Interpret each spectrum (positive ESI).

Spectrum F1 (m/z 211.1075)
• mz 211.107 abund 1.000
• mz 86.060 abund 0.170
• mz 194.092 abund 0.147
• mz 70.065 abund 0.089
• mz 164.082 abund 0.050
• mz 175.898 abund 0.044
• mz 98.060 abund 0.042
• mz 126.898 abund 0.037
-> C10H15N2O3+; most likely C10H14N2O3 as [M+H]+. No structure assigned. Likely class: Carboxylic acids and derivatives. RT 11.6 min.
Peaks:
  m/z 70.065 C4H8N+
  m/z 86.060 C4H8NO+
  m/z 98.060 C5H8NO+
  m/z 211.107 C10H15N2O3+ precursor
Chance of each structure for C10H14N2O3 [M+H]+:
  Cyclic-Pro-hyp, O=C1C2CC(O)CN2C(=O)C2CCCN12 42%
  Pelopurin A, O=C1C2CCCN2C(=O)C2(O)CCCN12 5%
  none of these 53%

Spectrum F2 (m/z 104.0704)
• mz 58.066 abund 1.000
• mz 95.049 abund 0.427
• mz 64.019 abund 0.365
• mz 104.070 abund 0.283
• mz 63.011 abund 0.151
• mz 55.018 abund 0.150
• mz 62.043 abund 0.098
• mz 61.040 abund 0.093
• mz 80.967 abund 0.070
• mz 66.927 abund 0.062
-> C4H10NO2+; most likely C4H9NO2 as [M+H]+. No structure assigned. RT 11.6 min.
Peaks:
  m/z 55.018 C3H3O+
  m/z 58.066 C3H8N+
  m/z 104.070 C4H10NO2+ precursor
Chance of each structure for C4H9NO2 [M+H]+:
  2-aminobutyric acid, CCC(N)C(=O)O 41%
  Dimethylglycine, CN(C)CC(=O)O 8%
  none of these 51%

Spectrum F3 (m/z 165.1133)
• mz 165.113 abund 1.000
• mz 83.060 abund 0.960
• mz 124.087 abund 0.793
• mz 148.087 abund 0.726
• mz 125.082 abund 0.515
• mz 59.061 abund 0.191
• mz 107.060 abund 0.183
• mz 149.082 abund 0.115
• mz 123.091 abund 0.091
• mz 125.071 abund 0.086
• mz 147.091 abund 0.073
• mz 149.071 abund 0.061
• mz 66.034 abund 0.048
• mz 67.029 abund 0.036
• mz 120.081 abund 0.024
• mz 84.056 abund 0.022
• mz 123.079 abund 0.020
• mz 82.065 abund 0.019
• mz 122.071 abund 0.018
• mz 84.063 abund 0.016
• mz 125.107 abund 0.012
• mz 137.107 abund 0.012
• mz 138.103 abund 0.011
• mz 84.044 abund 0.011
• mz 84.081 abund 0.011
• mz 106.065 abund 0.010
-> Ion formula C8H13N4+; adduct and structure open. RT 11.8 min.
Peaks:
  m/z 59.061 C2H7N2+
  m/z 66.034 C4H4N+
  m/z 83.060 C4H7N2+
  m/z 107.060 C6H7N2+
  m/z 123.091 C7H11N2+
  m/z 124.087 C6H10N3+
  m/z 125.082 C5H9N4+
  m/z 148.087 C8H10N3+
  m/z 149.082 C7H9N4+
  m/z 165.113 C8H13N4+ precursor

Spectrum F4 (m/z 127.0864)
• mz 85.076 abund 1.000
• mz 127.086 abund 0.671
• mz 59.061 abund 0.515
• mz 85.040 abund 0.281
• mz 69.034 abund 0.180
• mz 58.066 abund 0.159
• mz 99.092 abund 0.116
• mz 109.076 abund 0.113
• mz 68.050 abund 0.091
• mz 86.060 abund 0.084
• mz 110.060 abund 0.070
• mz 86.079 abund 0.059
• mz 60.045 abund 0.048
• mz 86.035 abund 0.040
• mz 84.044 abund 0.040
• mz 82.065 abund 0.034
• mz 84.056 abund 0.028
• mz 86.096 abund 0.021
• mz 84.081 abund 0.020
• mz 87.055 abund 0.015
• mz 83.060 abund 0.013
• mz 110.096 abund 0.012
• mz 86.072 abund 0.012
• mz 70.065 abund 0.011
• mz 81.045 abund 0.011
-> Ion formula C6H11N2O+; adduct and structure open. RT 11.8 min.
Peaks:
  m/z 58.066 C3H8N+
  m/z 59.061 C2H7N2+
  m/z 60.045 C2H6NO+
  m/z 68.050 C4H6N+
  m/z 69.034 C4H5O+
  m/z 85.040 C3H5N2O+
  m/z 85.076 C4H9N2+
  m/z 86.060 C4H8NO+
  m/z 99.092 C5H11N2+
  m/z 109.076 C6H9N2+
  m/z 110.060 C6H8NO+
  m/z 127.086 C6H11N2O+ precursor

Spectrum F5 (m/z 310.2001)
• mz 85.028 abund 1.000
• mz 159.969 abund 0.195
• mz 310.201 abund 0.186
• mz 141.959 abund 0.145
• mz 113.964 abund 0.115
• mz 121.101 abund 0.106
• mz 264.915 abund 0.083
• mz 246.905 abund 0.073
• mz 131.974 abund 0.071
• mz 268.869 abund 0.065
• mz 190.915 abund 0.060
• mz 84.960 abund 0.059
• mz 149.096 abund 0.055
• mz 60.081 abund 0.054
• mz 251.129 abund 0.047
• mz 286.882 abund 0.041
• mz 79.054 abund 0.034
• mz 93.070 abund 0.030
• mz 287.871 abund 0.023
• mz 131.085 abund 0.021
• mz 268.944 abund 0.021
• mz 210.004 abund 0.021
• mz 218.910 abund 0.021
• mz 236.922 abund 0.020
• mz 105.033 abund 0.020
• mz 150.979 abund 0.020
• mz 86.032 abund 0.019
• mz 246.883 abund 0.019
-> [M+H]+ of CAR 10:3, C17H27NO4 (rule-based lipid annotation). RT 12.2 min.
Peaks:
  m/z 60.081 C3H10N+
  m/z 85.028 C4H5O2+
  m/z 121.101 C9H13+
  m/z 149.096 C10H13O+
  m/z 310.201 C17H28NO4+ precursor

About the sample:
Organism or sample type: Homo sapiens
Mass spectrometer: Q Exactive
This injection: clinical group: no diabetes, overweight; material: urine; method: C18 RP-UHPLC, positive mode, Q Exactive
Title: IIN - Seed Urine Data
Tags: Urine, Diabetes, Human
MassIVE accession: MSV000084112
